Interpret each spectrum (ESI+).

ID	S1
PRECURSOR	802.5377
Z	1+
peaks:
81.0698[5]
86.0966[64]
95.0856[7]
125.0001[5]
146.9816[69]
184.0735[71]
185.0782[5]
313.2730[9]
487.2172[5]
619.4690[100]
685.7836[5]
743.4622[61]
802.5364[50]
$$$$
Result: C44H78NNaO8P+; most likely C44H78NO8P as [M+Na]+. No structure assigned. (p = 0.93). tR 8.0 min.
Fragment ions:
- 802.5364 precursor
- 743.4622 C41H69NaO8P+
- 313.2730 C19H37O3+
- 146.9816 C2H5NaO4P+
- 95.0856 C7H11+
- 86.0966 C5H12N+
- 81.0698 C6H9+

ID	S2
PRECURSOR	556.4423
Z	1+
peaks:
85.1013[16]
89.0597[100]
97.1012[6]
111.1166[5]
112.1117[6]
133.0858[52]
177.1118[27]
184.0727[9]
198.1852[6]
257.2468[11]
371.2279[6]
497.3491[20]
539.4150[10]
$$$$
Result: Composition C28H62NO9+; not identified further. Likely class: Organooxygen compounds. (p = 1.00). tR 5.8 min.
Fragment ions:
- 539.4150 C28H59O9+
- 371.2279 C16H35O9+
- 257.2468 C16H33O2+
- 198.1852 C12H24NO+
- 177.1118 C8H17O4+
- 133.0858 C6H13O3+
- 111.1166 C8H15+
- 97.1012 C7H13+
- 89.0597 C4H9O2+
- 85.1013 C6H13+

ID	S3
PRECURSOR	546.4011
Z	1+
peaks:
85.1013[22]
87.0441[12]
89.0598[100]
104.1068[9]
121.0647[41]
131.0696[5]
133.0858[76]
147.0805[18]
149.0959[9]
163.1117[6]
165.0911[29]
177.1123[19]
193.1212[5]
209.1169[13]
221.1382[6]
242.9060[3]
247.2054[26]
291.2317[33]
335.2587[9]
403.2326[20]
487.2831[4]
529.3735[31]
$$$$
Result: Composition C29H56NO8+; not identified further. (p = 1.00). tR 5.6 min.
Fragment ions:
- 529.3735 C29H53O8+
- 403.2326 C20H35O8+
- 291.2317 C19H31O2+
- 247.2054 C17H27O+
- 209.1169 C12H17O3+
- 165.0911 C10H13O2+
- 163.1117 C11H15O+
- 149.0959 C10H13O+
- 147.0805 C10H11O+
- 131.0696 C6H11O3+
- 121.0647 C8H9O+
- 87.0441 C4H7O2+
- 85.1013 C6H13+

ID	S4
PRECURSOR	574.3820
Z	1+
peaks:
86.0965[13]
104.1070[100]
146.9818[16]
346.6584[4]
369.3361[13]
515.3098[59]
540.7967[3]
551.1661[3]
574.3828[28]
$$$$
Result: C28H58NNaO7P+; most likely C28H58NO7P as [M+Na]+. No structure assigned. Likely class: Glycerophospholipids. (p = 0.99). tR 5.8 min.
Fragment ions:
- 574.3828 precursor
- 515.3098 C25H49NaO7P+
- 369.3361 C23H45O3+
- 146.9818 C2H5NaO4P+
- 104.1070 C5H14NO+
- 86.0965 C5H12N+

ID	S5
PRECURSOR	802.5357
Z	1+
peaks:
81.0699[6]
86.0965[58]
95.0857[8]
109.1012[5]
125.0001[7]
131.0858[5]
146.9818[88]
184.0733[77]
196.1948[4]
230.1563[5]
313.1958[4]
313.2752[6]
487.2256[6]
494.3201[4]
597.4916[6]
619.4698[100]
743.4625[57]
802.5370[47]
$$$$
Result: C44H78NNaO8P+; most likely C44H78NO8P as [M+Na]+. No structure assigned. Likely class: Glycerophospholipids. (p = 0.94). tR 8.0 min.
Fragment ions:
- 802.5370 precursor
- 743.4625 C41H69NaO8P+
- 494.3201 C22H50NNaO7P+
- 313.2752 C19H37O3+
- 313.1958 C24H25+
- 146.9818 C2H5NaO4P+
- 131.0858 C10H11+
- 109.1012 C8H13+
- 95.0857 C7H11+
- 86.0965 C5H12N+
- 81.0699 C6H9+

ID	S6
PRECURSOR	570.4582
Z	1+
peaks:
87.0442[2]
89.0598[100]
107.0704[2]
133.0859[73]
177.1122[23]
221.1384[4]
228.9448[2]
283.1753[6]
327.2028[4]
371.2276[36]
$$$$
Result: C29H64NO9+; most likely C29H60O9 as [M+NH4]+. No structure assigned. Likely class: Organooxygen compounds. (p = 0.96). tR 6.0 min.
Fragment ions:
- 371.2276 C16H35O9+
- 327.2028 C14H31O8+
- 283.1753 C12H27O7+
- 177.1122 C8H17O4+
- 133.0859 C6H13O3+
- 89.0598 C4H9O2+
Ranked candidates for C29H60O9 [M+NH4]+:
- 0.26 CCCCCCCCCCCC(C)OCCOCCOCCOCCOCCOCCOCCOCCO
- 0.14 CCCCCCCCCCCCCOCCOCCOCCOCCOCCOCCOCCOCCO
- 0.04 CCCCCCCCCCC(CC)OCCOCCOCCOCCOCCOCCOCCOCCO (in silico)
- 0.03 CCCCCCC(CCCCCC)OCCOCCOCCOCCOCCOCCOCCOCCO (in silico)
- 0.53 other

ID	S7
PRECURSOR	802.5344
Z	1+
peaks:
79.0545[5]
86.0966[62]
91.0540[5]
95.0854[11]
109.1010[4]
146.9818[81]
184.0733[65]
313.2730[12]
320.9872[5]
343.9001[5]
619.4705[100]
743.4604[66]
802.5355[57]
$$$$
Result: C44H78NNaO8P+; most likely C44H78NO8P as [M+Na]+. No structure assigned. Likely class: Glycerophospholipids. (p = 0.93). tR 8.0 min.
Fragment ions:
- 802.5355 precursor
- 743.4604 C41H69NaO8P+
- 313.2730 C19H37O3+
- 146.9818 C2H5NaO4P+
- 109.1010 C8H13+
- 95.0854 C7H11+
- 91.0540 C7H7+
- 86.0966 C5H12N+
- 79.0545 C6H7+

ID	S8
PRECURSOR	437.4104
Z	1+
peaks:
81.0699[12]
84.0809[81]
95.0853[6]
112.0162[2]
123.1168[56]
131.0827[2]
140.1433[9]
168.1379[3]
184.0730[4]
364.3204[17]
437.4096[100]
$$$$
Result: C27H53N2O2+; most likely C27H52N2O2 as [M+H]+. No structure assigned. (p = 0.87). tR 6.4 min.
Fragment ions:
- 437.4096 precursor
- 364.3204 C23H42NO2+
- 140.1433 C9H18N+
- 123.1168 C9H15+
- 95.0853 C7H11+
- 84.0809 C5H10N+
- 81.0699 C6H9+
Ranked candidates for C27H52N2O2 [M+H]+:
- 0.13 CCCCCCCCCCCCCCCCC(=O)C(=O)NC1CC(C)(C)NC(C)(C)C1 (in silico)
- 0.07 CCCCCCC(O)CC=CCCCCCCCC(=O)NC1CC(C)(C)NC(C)(C)C1 (in silico)
- 0.80 other

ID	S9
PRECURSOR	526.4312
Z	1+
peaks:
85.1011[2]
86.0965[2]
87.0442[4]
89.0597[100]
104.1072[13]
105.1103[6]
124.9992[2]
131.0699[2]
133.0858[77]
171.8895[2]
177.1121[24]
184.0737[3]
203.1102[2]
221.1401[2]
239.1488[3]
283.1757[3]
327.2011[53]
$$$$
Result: C27H60NO8+; most likely C27H56O8 as [M+NH4]+. No structure assigned. (p = 0.98). tR 6.2 min.
Fragment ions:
- 327.2011 C14H31O8+
- 87.0442 C4H7O2+
Ranked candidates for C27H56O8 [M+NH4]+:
- 0.19 CCCCCCCCCCCCCOCCOCCOCCOCCOCCOCCOCCO
- 0.10 CCCCCCCCCCCC(C)OCCOCCOCCOCCOCCOCCOCCO (in silico)
- 0.71 other

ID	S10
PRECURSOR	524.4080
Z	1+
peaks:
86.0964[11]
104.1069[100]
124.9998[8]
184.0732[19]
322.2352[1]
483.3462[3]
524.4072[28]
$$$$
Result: Composition C27H59NO6P+; not identified further. Likely class: Glycerophospholipids. (p = 1.00). tR 6.3 min.
Fragment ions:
- 524.4072 precursor
- 184.0732 C5H15NO4P+
- 124.9998 C2H6O4P+
- 104.1069 C5H14NO+
- 86.0964 C5H12N+

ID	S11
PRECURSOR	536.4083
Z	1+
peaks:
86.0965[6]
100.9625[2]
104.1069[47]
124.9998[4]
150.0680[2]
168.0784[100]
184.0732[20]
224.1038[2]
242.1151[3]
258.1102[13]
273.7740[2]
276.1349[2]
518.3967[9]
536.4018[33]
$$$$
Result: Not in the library, but it fragments like LPC 20:0 offset by -15.9949 = -O. (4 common, 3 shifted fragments) Ion C28H59NO6P+, neutral C28H58NO6P. The scaffold is a hypothesis. tR 5.8 min.
Fragment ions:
- 536.4018 precursor
- 518.3967 C28H57NO5P+
- 258.1102 C8H21NO6P+
- 242.1151 C8H21NO5P+
- 184.0732 C5H15NO4P+
- 168.0784 C5H15NO3P+
- 124.9998 C2H6O4P+
- 104.1069 C5H14NO+
- 86.0965 C5H12N+

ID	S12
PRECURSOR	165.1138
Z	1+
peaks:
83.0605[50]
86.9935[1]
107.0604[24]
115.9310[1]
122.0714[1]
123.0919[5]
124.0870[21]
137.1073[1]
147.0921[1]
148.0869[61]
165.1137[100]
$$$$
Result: Composition C8H13N4+; not identified further. (p = 1.00). tR 8.1 min.
Fragment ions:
- 165.1137 precursor
- 148.0869 C8H10N3+
- 124.0870 C6H10N3+
- 123.0919 C7H11N2+
- 107.0604 C6H7N2+
- 83.0605 C4H7N2+

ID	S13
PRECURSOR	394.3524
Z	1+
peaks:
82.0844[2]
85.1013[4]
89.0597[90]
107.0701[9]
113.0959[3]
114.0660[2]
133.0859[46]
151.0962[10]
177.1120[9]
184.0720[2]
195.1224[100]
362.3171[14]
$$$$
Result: C21H48NO5+; most likely C21H44O5 as [M+NH4]+. No structure assigned. (p = 0.98). tR 6.2 min.
Fragment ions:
- 195.1224 C8H19O5+
- 151.0962 C6H15O4+
- 107.0701 C4H11O3+
Ranked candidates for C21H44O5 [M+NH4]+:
- 0.13 2-[2-[2-(2-tridecoxyethoxy)ethoxy]ethoxy]ethanol, CCCCCCCCCCCCCOCCOCCOCCOCCO
- 0.06 2-[2-[2-(2-tridecan-7-yloxyethoxy)ethoxy]ethoxy]ethanol, CCCCCCC(CCCCCC)OCCOCCOCCOCCO
- 0.04 CCCCCCCCCCCC(C)OCCOCCOCCOCCO (in silico)
- 0.77 other

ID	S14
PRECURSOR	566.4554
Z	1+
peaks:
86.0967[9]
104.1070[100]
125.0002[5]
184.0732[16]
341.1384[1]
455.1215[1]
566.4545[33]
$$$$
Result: Composition C30H65NO6P+; not identified further. (p = 1.00). tR 8.1 min.
Fragment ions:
- 566.4545 precursor
- 184.0732 C5H15NO4P+
- 125.0002 C2H6O4P+
- 104.1070 C5H14NO+
- 86.0967 C5H12N+

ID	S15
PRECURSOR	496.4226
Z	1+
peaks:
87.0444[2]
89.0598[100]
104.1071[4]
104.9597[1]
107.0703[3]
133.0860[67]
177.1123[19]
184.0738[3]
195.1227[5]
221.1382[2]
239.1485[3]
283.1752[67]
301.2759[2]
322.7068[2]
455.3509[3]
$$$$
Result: C26H58NO7+; most likely C26H54O7 as [M+NH4]+. No structure assigned. (p = 0.92). tR 6.7 min.
Fragment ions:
- 283.1752 C12H27O7+
- 195.1227 C8H19O5+
Ranked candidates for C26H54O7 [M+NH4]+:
- 0.30 3,6,9,12,15,18-Hexaoxadotriacontan-1-ol, CCCCCCCCCCCCCCOCCOCCOCCOCCOCCOCCO
- 0.07 CCCCCCCCCCCCC(C)OCCOCCOCCOCCOCCOCCO (in silico)
- 0.63 other

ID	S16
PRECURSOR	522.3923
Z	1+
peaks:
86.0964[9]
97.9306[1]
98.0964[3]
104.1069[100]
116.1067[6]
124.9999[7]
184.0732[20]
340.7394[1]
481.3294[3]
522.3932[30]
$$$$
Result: [M+H]+ of LPC O-19:1, C27H56NO6P. (p = 0.95). tR 5.8 min.
Fragment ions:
- 522.3932 precursor
- 184.0732 C5H15NO4P+
- 124.9999 C2H6O4P+
- 116.1067 C6H14NO+
- 104.1069 C5H14NO+
- 86.0964 C5H12N+

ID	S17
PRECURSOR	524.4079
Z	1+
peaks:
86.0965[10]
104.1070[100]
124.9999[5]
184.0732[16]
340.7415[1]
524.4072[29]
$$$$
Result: Composition C27H59NO6P+; not identified further. Likely class: Glycerophospholipids. (p = 1.00). tR 6.0 min.
Fragment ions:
- 524.4072 precursor
- 184.0732 C5H15NO4P+
- 124.9999 C2H6O4P+
- 104.1070 C5H14NO+
- 86.0965 C5H12N+

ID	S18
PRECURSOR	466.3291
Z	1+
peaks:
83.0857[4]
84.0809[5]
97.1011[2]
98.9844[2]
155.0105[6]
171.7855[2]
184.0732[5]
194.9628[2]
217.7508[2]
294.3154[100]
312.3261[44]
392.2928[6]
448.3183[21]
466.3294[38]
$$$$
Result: C23H49NO6P+; most likely C23H48NO6P as [M+H]+. No structure assigned. Likely class: Glycerophospholipids. (p = 0.97). tR 5.7 min.
Fragment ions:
- 466.3294 precursor
- 448.3183 C23H47NO5P+
- 392.2928 C20H43NO4P+
- 312.3261 C20H42NO+
- 294.3154 C20H40N+
- 184.0732 C5H15NO4P+
- 155.0105 C3H8O5P+
- 84.0809 C5H10N+

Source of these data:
Species: Tunicata
Instrument: Q Exactive
Preparation in this study: Frozen tunicate tissue extracted with dichloromethane-methanol (2:1); reverse phase C18 LC, ESI positive, Q Exactive.
Sample metadata: material: tunicate tissue; extract: dichloromethane-methanol (2:1); strain: Didemnum sp 006 RSA SPN Brightorangecrust; method: C18 reverse phase, ESI positive, Q Exactive
Study: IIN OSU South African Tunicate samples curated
